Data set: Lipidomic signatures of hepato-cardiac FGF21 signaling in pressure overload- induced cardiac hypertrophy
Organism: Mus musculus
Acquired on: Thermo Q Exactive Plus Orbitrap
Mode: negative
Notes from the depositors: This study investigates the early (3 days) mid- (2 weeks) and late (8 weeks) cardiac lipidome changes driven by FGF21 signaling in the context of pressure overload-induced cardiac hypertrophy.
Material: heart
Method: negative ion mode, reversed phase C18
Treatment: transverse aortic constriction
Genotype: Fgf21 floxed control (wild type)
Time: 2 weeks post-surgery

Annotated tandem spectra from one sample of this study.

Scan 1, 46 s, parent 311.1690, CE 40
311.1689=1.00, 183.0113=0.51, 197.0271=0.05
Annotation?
Ion C17H27O3S-, likely [M-H]- of C17H28O3S; structure open. Class: Benzene and substituted derivatives.
Annotated peaks: 311.1689 precursor; 197.0271 C9H9O3S-; 183.0113 C8H7O3S-
Candidates for C17H28O3S [M-H]-, with the chance of each: 0.13 4-undecan-3-ylbenzenesulfonic acid, CCCCCCCCC(CC)c1ccc(S(=O)(=O)O)cc1; 0.11 4-undecan-6-ylbenzenesulfonic acid, CCCCCC(CCCCC)c1ccc(S(=O)(=O)O)cc1; 0.07 C11-LAS, CCCCCCC(CCCC)c1ccc(S(=O)(=O)O)cc1; 0.07 4-undecan-2-ylbenzenesulfonic acid, CCCCCCCCCC(C)c1ccc(S(=O)(=O)O)cc1; 0.62 something else

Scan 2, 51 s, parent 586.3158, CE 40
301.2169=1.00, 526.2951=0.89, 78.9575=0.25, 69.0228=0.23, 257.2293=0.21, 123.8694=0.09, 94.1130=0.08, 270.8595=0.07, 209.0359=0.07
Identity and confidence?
[M+HCOO]- of LPC 20:5, C28H48NO7P (rule-based lipid annotation).
Annotated peaks: 301.2169 C20H29O2-

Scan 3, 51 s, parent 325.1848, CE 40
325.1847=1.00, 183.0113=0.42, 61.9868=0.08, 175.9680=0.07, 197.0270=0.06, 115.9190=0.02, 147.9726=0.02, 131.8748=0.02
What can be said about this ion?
Ion formula C18H29O3S-; adduct and structure open. Class: Benzene and substituted derivatives.
Annotated peaks: 325.1847 precursor; 197.0270 C9H9O3S-; 183.0113 C8H7O3S-

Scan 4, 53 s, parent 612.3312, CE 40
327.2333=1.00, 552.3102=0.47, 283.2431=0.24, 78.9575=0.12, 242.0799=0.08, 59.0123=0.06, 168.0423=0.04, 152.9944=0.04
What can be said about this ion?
Level 3: LPC 22:6 | C30H50NO7P | [M+HCOO]-.
Annotated peaks: 552.3102 C29H47NO7P-; 327.2333 C22H31O2-; 283.2431 C21H31-; 242.0799 C7H17NO6P-; 168.0423 C4H11NO4P-

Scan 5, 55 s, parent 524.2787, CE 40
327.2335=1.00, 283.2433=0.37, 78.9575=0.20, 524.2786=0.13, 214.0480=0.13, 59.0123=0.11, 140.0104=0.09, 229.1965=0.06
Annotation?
[M-H]- of LPE 22:6, C27H44NO7P (rule-based lipid annotation).
Annotated peaks: 524.2786 precursor; 327.2335 C22H31O2-; 283.2433 C21H31-; 229.1965 C17H25-; 214.0480 C5H13NO6P-

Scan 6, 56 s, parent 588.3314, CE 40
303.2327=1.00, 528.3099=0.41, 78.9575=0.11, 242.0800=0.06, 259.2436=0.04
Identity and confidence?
Lipid: LPC 20:4 (C28H50NO7P, [M+HCOO]-). The chain is known only by its carbons and double bonds.
Annotated peaks: 528.3099 C27H47NO7P-; 303.2327 C20H31O2-; 259.2436 C19H31-; 242.0800 C7H17NO6P-

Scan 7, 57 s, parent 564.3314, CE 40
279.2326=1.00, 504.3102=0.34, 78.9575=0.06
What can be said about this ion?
LPC 18:2, C26H50NO7P, [M+HCOO]-; lysophosphatidylcholine by its class-specific fragments.
Annotated peaks: 504.3102 C25H47NO7P-; 279.2326 C18H31O2-

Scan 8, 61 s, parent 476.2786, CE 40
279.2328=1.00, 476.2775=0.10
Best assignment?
Level 3: LPE 18:2 | C23H44NO7P | [M-H]-.
Annotated peaks: 476.2775 precursor; 279.2328 C18H31O2-

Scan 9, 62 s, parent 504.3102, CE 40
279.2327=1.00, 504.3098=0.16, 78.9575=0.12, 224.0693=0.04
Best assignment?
Ion C25H47NO7P-, likely [M-H]- of C25H48NO7P; structure open. Class: Glycerophospholipids.
Annotated peaks: 504.3098 precursor; 279.2327 C18H31O2-; 224.0693 C7H15NO5P-
Candidates for C25H48NO7P [M-H]-, with the chance of each: 0.13 CCCCCC=CCC=CCCCCCCCC(=O)OCC(O)COP(=O)(O)OCCN(C)C (in silico); 0.13 CCCCCC=CCC=CCCCCCCCC(=O)OC(CO)COP(=O)(O)OCCN(C)C; 0.74 something else

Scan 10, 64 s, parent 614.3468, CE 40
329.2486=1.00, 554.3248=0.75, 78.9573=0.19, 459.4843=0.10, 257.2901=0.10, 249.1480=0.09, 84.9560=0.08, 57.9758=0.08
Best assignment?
Level 3: LPC 22:5 | C30H52NO7P | [M+HCOO]-.
Annotated peaks: 554.3248 C29H49NO7P-; 329.2486 C22H33O2-

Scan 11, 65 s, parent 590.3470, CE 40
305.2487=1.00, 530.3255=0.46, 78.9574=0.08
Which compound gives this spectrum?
Fragments are those of a lysophosphatidylcholine. Mass fits LPC 20:3, C28H52NO7P, as [M+HCOO]-.
Annotated peaks: 530.3255 C27H49NO7P-; 305.2487 C20H33O2-

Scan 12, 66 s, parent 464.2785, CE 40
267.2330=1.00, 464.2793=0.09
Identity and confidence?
[M-H]- of LPE 17:1, C22H44NO7P (rule-based lipid annotation). Double-bond position and branching are not determined.
Annotated peaks: 464.2793 precursor; 267.2330 C17H31O2-
